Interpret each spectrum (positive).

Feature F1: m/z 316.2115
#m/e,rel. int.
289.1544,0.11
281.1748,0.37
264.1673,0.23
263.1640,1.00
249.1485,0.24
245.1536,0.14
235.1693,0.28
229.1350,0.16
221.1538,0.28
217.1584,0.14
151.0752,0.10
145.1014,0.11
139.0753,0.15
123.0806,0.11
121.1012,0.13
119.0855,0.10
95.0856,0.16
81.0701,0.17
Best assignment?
Ion C16H30NO5+, likely [M+NH4]+ of C16H26O5; structure open. RT = 7.2 min.
Peaks: 281.1748 = C16H25O4+ | 263.1640 = C16H23O3+ | 249.1485 = C15H21O3+ | 245.1536 = C16H21O2+ | 235.1693 = C15H23O2+ | 221.1538 = C14H21O2+ | 217.1584 = C15H21O+ | 151.0752 = C9H11O2+ | 145.1014 = C11H13+ | 139.0753 = C8H11O2+ | 123.0806 = C8H11O+ | 121.1012 = C9H13+ | 119.0855 = C9H11+ | 95.0856 = C7H11+ | 81.0701 = C6H9+

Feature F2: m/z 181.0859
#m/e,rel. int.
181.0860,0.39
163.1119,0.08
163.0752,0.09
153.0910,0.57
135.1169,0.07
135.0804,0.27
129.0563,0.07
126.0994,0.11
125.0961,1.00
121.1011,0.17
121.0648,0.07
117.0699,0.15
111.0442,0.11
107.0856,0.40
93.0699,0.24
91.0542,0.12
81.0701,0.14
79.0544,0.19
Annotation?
The ion is C10H13O3+. RT = 7.2 min.
Peaks: 181.0860 = precursor | 163.0752 = C10H11O2+ | 153.0910 = C9H13O2+ | 135.0804 = C9H11O+ | 125.0961 = C8H13O+ | 121.0648 = C8H9O+ | 117.0699 = C9H9+ | 111.0442 = C6H7O2+ | 107.0856 = C8H11+ | 93.0699 = C7H9+ | 91.0542 = C7H7+ | 81.0701 = C6H9+ | 79.0544 = C6H7+

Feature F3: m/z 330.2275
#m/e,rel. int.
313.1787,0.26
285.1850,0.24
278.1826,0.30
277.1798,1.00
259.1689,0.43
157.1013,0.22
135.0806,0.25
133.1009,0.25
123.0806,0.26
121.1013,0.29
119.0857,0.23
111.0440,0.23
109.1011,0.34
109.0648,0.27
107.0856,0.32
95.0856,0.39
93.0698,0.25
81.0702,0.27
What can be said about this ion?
Ion C17H32NO5+, likely [M+NH4]+ of C17H28O5; structure open. RT = 7.3 min.
Peaks: 277.1798 = C17H25O3+ | 259.1689 = C17H23O2+ | 157.1013 = C12H13+ | 135.0806 = C9H11O+ | 133.1009 = C10H13+ | 123.0806 = C8H11O+ | 121.1013 = C9H13+ | 119.0857 = C9H11+ | 111.0440 = C6H7O2+ | 109.1011 = C8H13+ | 109.0648 = C7H9O+ | 107.0856 = C8H11+ | 95.0856 = C7H11+ | 93.0698 = C7H9+ | 81.0702 = C6H9+

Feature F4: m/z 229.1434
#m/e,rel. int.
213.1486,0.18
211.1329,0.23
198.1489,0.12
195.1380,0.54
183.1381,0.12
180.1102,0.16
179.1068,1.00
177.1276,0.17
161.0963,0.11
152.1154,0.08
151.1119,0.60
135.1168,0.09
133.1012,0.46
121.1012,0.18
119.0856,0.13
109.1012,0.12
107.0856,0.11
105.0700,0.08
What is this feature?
The ion is C12H21O4+. RT = 7.3 min.
Peaks: 211.1329 = C12H19O3+ | 183.1381 = C11H19O2+ | 179.1068 = C11H15O2+ | 161.0963 = C11H13O+ | 151.1119 = C10H15O+ | 135.1168 = C10H15+ | 133.1012 = C10H13+ | 121.1012 = C9H13+ | 119.0856 = C9H11+ | 109.1012 = C8H13+ | 107.0856 = C8H11+ | 105.0700 = C8H9+

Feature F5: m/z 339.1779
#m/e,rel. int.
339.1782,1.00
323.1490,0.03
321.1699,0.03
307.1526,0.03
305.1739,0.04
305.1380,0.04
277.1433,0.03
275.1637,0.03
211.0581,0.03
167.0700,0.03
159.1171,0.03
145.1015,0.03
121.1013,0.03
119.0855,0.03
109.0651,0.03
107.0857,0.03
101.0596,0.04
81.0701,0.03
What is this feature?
The ion is C18H27O6+. Another ion of the same compound would help confirm this. RT = 7.3 min.
Peaks: 339.1782 = precursor | 323.1490 = C17H23O6+ | 321.1699 = C18H25O5+ | 307.1526 = C17H23O5+ | 305.1380 = C17H21O5+ | 277.1433 = C16H21O4+ | 275.1637 = C17H23O3+ | 167.0700 = C9H11O3+ | 159.1171 = C12H15+ | 145.1015 = C11H13+ | 121.1013 = C9H13+ | 119.0855 = C9H11+ | 109.0651 = C7H9O+ | 107.0857 = C8H11+ | 101.0596 = C5H9O2+ | 81.0701 = C6H9+

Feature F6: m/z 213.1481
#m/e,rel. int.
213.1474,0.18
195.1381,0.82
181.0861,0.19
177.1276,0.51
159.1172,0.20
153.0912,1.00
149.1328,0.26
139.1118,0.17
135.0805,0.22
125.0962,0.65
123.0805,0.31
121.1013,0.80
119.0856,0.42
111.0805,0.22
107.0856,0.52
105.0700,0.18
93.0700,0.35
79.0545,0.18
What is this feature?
The ion is C12H21O3+. RT = 7.3 min.
Peaks: 213.1474 = precursor | 195.1381 = C12H19O2+ | 177.1276 = C12H17O+ | 159.1172 = C12H15+ | 153.0912 = C9H13O2+ | 149.1328 = C11H17+ | 139.1118 = C9H15O+ | 135.0805 = C9H11O+ | 125.0962 = C8H13O+ | 123.0805 = C8H11O+ | 121.1013 = C9H13+ | 119.0856 = C9H11+ | 111.0805 = C7H11O+ | 107.0856 = C8H11+ | 105.0700 = C8H9+ | 93.0700 = C7H9+ | 79.0545 = C6H7+

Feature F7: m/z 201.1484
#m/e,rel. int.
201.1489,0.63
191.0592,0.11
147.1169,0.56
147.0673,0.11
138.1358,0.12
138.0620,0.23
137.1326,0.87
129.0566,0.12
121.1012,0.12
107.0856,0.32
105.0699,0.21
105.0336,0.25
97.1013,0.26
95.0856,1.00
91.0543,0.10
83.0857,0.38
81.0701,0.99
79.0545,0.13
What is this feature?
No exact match. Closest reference: Brassylic acid, O=C(O)CCCCCCCCCCCC(=O)O ([M+H-H2O]+ 227.1642), shifted by -26.0157 (-C2H2). That gives C11H21O3+. The link is tentative. RT = 7.3 min.
Peaks: 201.1489 = precursor | 147.1169 = C11H15+ | 137.1326 = C10H17+ | 121.1012 = C9H13+ | 107.0856 = C8H11+ | 105.0699 = C8H9+ | 97.1013 = C7H13+ | 95.0856 = C7H11+ | 91.0543 = C7H7+ | 83.0857 = C6H11+ | 81.0701 = C6H9+ | 79.0545 = C6H7+

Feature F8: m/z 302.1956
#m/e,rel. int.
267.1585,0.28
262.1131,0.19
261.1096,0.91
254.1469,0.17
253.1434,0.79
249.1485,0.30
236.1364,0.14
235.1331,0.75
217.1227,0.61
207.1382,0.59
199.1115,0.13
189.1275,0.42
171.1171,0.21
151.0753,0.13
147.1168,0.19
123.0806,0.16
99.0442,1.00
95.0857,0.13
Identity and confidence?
Ion C15H28NO5+, likely [M+NH4]+ of C15H24O5; structure open. RT = 7.3 min.
Peaks: 267.1585 = C15H23O4+ | 253.1434 = C14H21O4+ | 249.1485 = C15H21O3+ | 235.1331 = C14H19O3+ | 217.1227 = C14H17O2+ | 207.1382 = C13H19O2+ | 199.1115 = C14H15O+ | 189.1275 = C13H17O+ | 171.1171 = C13H15+ | 151.0753 = C9H11O2+ | 147.1168 = C11H15+ | 123.0806 = C8H11O+ | 99.0442 = C5H7O2+ | 95.0857 = C7H11+

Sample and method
Source given for the study: environmental samples
Mass spectrometer: Q Exactive
Study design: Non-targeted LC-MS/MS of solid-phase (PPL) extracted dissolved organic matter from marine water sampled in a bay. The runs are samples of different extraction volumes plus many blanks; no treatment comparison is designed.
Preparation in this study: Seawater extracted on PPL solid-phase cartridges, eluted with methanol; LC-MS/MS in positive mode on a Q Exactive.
Run details: extract: PPL solid-phase extraction; material: seawater dissolved organic matter; method: positive mode
Dataset: Marine DOM Hawaii K-Bay Survey
